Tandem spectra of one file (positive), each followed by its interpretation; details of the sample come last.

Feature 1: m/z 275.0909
strong (>30%): 165.055 [C9H9O3+] 147.044 [C9H7O2+] 137.060 [C8H9O2+]
medium (5-30%): 275.091 [C15H15O5+ precursor] 166.058 119.049 [C8H7O+] 148.047 138.063 137.024 [C7H5O3+]
weak (<5%): 229.086 [C14H13O3+ (loss of CH2O2)] 257.081 91.054 105.070 133.101 95.085 81.070 147.117 119.085
C15H15O5+; most likely C15H14O5 as [M+H]+. No structure assigned. (p = 0.98). Observed at 205 s.
Structure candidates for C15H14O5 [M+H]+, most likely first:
- 1,2-bis(3,4-dihydroxyphenyl)propan-1-one, CC(C(=O)c1ccc(O)c(O)c1)c1ccc(O)c(O)c1: 0.18
- none of these: 0.82

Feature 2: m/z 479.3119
strong (>30%): 149.133 [C11H17+] 421.347 439.359 95.086 [C7H11+] 151.076 [C9H11O2+] 121.101 109.101 [C8H13+] 81.070 [C6H9+] 133.101 147.117 [C11H15+] 219.174 [C15H23O+] 107.086 [C8H11+] 159.117 [C12H15+] 161.132 [C12H17+] 201.164 [C15H21+] 189.164 [C14H21+] 381.315 119.086 [C9H11+]
Ion formula C29H44NaO4+; adduct and structure open. This ion alone may not settle the call. (p = 0.91). Observed at 308 s.

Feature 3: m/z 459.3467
strong (>30%): 149.096 [C10H13O+] 189.127 [C13H17O+] 95.086 [C7H11+]
medium (5-30%): 107.085 [C8H11+] 81.070 [C6H9+] 109.101 [C8H13+] 119.085 [C9H11+] 159.117 [C12H15+] 147.117 [C11H15+] 133.101 126.022 121.101 149.133 [C11H17+] 173.133 [C13H17+] 145.101 [C11H13+] 203.143 [C14H19O+] 187.148 [C14H19+] 161.133 [C12H17+]
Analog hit: a known compound | CC(C(O)C=CC(C)(C)O)C1CCC2(C)C3C(=O)C=C4C(CCC(O)C4(C)C)C3(C)CCC12C | [M+H]+ | delta -14.0157 | -CH2. That gives C29H46O4 ([M+H]+). The scaffold is a hypothesis. Observed at 268 s.

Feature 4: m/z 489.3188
strong (>30%): 355.263 173.133 [C13H17+] 187.148 [C14H19+] 159.117 [C12H15+] 175.148 [C13H19+] 119.086 [C9H11+] 145.101 [C11H13+] 95.086 107.086 [C8H11+] 133.101 147.117 [C11H15+] 121.101 81.070 199.148 [C15H19+] 161.132 [C12H17+] 109.101 [C8H13+] 185.133 [C14H17+] 157.101 [C12H13+]
Level 3: related to the [M+H]+ ion of Hecogenin acetate, CC(=O)OC1CCC2(C)C(CCC3C2CC(=O)C2(C)C3CC3OC4(CCC(C)CO4)C(C)C32)C1, with +O (+15.9949 Da). That gives C29H44O6 ([M+H]+). The scaffold is a hypothesis. Observed at 223 s.

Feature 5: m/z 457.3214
strong (>30%): 95.086 [C7H11+] 161.133 [C12H17+] 133.101 109.101 [C8H13+] 159.117 [C12H15+] 121.101 119.086 [C9H11+] 107.086 [C8H11+] 147.117 [C11H15+] 173.133 [C13H17+] 81.070 [C6H9+] 175.148 [C13H19+] 187.148 [C14H19+] 145.101 [C11H13+] 205.159 [C14H21O+] 149.133 [C11H17+] 201.164 [C15H21+] 105.070 [C8H9+]
Ion C31H41N2O+; neutral C31H40N2O, RDBE 13; structure open. Observed at 241 s.

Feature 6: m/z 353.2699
strong (>30%): 95.086 [C7H11+] 261.221 [C18H29O+ (loss of C3H8O3)] 81.070 [C6H9+] 107.085 [C8H11+] 93.070 [C7H9+] 67.055 [C5H7+] 135.117 [C10H15+] 121.101 149.133 [C11H17+] 243.211 [C18H27+] 109.101 [C8H13+] 334.238 163.148 [C12H19+] 133.101 79.054 [C6H7+] 173.133 [C13H17+] 131.086 [C10H11+] 105.070 [C8H9+]
C21H37O4+; most likely C21H36O4 as [M+H]+. No structure assigned. (p = 0.94). Observed at 302 s.

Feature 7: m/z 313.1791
strong (>30%): 267.174 [C19H23O+ (loss of CH2O2)] 211.112 [C15H15O+]
medium (5-30%): 294.216 268.177 95.086 [C7H11+] 81.070 [C6H9+] 249.164 [C19H21+ (loss of CH2O2 + H2O)] 107.086 [C8H11+] 149.060 [C9H9O2+] 212.143 67.055 [C5H7+] 173.096 [C12H13O+] 209.132 [C16H17+] 119.086 [C9H11+] 187.112 [C13H15O+] 177.091 [C11H13O2+] 277.216 133.101
Ion formula C20H25O3+; adduct and structure open. (p = 1.00). Observed at 205 s.

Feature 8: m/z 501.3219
strong (>30%): 177.164 [C13H21+] 95.086 [C7H11+] 501.320 [C30H45O6+ precursor] 159.117 [C12H15+] 107.086 [C8H11+] 145.101 [C11H13+] 121.101 173.133 [C13H17+] 161.133 [C12H17+] 187.148 [C14H19+] 81.070 [C6H9+] 119.086 [C9H11+] 147.117 [C11H15+] 133.101 275.200
medium (5-30%): 109.101 [C8H13+] 205.159 95.049
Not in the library, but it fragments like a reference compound (CC1(C(=O)O)CCC2(C)CCC3(C)C(=C2C1)CC(=O)C1C2(C)CCC(=O)C(C)(C)C2CCC13C) offset by +31.9898 = +O2. Ion C30H45O6+, neutral C30H44O6. The formula is firmer than the structure. Observed at 254 s.

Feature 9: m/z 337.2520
strong (>30%): 337.252 [C24H33O+ precursor] 319.243 [C24H31+ (loss of H2O)]
medium (5-30%): 159.117 [C12H15+] 95.086 [C7H11+] 173.133 [C13H17+] 109.101 [C8H13+] 81.070 [C6H9+] 145.101 [C11H13+] 121.101 161.133 [C12H17+] 209.133 [C16H17+] 147.117 [C11H15+] 107.086 [C8H11+] 320.248 185.133 [C14H17+] 105.070 [C8H9+] 223.148 [C17H19+] 119.085 [C9H11+]
Ion formula C24H33O+; adduct and structure open. (p = 0.96). Observed at 243 s.

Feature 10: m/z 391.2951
strong (>30%): 152.107 [C9H14NO+] 117.070 [C9H9+]
medium (5-30%): 149.023 [C8H5O3+] 91.054 [C7H7+] 373.285 [C23H37N2O2+ (loss of H2O)] 205.134 [C12H17N2O+] 162.091 [C10H12NO+] 153.110 134.096 [C9H12N+] 364.227 167.071 [C9H11O3+] 374.289
weak (<5%): 95.086 [C7H11+] 57.070 [C4H9+] 71.086 81.070 118.073 109.101
Ion formula C23H39N2O3+; adduct and structure open. Likely class: Carboxylic acids and derivatives. (p = 0.99). Observed at 307 s.

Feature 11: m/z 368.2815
strong (>30%): 85.029 [C4H5O2+] 368.281 [C21H38NO4+ precursor]
medium (5-30%): 81.070 [C6H9+] 60.081 [C3H10N+] 95.086 [C7H11+] 109.101 [C8H13+] 351.160 67.055 [C5H7+] 123.117 [C9H15+] 106.065 [C7H8N+] 133.101 189.164 [C14H21+] 69.070 [C5H9+] 277.215 [C18H29O2+ (loss of C3H9NO2)] 121.101 147.117 [C11H15+] 119.086 [C9H11+] 93.070 [C7H9+]
Ion formula C21H38NO4+; adduct and structure open. (p = 1.00). Observed at 279 s.

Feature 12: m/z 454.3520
strong (>30%): 95.086 [C7H11+] 159.117 [C12H15+] 107.085 [C8H11+] 109.101 [C8H13+] 187.148 [C14H19+] 119.086 [C9H11+] 81.070 [C6H9+] 121.101 147.117 [C11H15+] 173.133 [C13H17+] 145.101 [C11H13+] 133.101 149.096 175.148 [C13H19+] 161.133 [C12H17+] 149.133 [C11H17+] 201.164 [C15H21+] 93.070 [C7H9+]
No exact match. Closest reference: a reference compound, CCC1C(O)C2C(CC(O)C3(C)C(C(C)CC(C)C(=O)O)CCC23)C2(C)CCC(O)CC12 ([M+NH4]+ 468.3684), shifted by -14.0157 (-CH2). Ion C26H48NO5+, neutral C26H44O5. The scaffold is a hypothesis. Observed at 259 s.

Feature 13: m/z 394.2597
strong (>30%): 267.174 [C19H23O+] 331.190 [C20H27O4+ (loss of C2H9NO)] 173.118 [C9H17O3+] 109.101 [C8H13+] 139.112 [C9H15O+] 285.185 [C19H25O2+]
medium (5-30%): 211.112 [C15H15O+] 180.102 [C10H14NO2+] 95.085 [C7H11+] 81.070 [C6H9+] 209.117 [C12H17O3+] 268.177 377.231 [C22H33O5+ (loss of NH3)] 95.049 [C6H7O+] 72.081 135.080 [C9H11O+] 107.086 [C8H11+] 332.193
Ion formula C22H36NO5+; adduct and structure open. (p = 0.97). Observed at 204 s.

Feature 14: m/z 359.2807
strong (>30%): 81.070 [C6H9+] 305.247 [C20H33O2+ (loss of 3 H2O)] 95.086 [C7H11+] 121.101 109.101 [C8H13+] 135.117 [C10H15+] 107.086 [C8H11+] 137.132 [C10H17+] 149.133 [C11H17+] 123.117 [C9H15+] 323.259 [C20H35O3+ (loss of 2 H2O)] 137.060 [C8H9O2+] 249.185 177.164 [C13H21+]
medium (5-30%): 93.070 [C7H9+] 69.070 [C5H9+] 99.080 [C6H11O+] 195.138 [C12H19O2+]
C20H39O5+; most likely C20H38O5 as [M+H]+. No structure assigned. (p = 0.94). Observed at 216 s.

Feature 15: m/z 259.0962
strong (>30%): 149.060 [C9H9O2+] 121.065 [C8H9O+]
medium (5-30%): 165.055 [C9H9O3+ (loss of C6H6O)] 137.060 [C8H9O2+] 150.063 259.096 [C15H15O4+ precursor] 213.091 [C14H13O2+ (loss of CH2O2)]
weak (<5%): 122.068 119.049 [C8H7O+] 241.086 166.058 93.070 147.044 214.095
Ion formula C15H15O4+; adduct and structure open. (p = 1.00). Observed at 229 s.

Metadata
Organism or sample type: Mus musculus
MS platform: Q Exactive
Study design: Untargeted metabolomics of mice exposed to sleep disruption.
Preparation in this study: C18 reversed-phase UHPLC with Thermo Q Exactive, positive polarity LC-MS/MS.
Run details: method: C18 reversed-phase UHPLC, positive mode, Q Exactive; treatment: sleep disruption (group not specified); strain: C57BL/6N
Dataset: ONR MouseStudy
Accession: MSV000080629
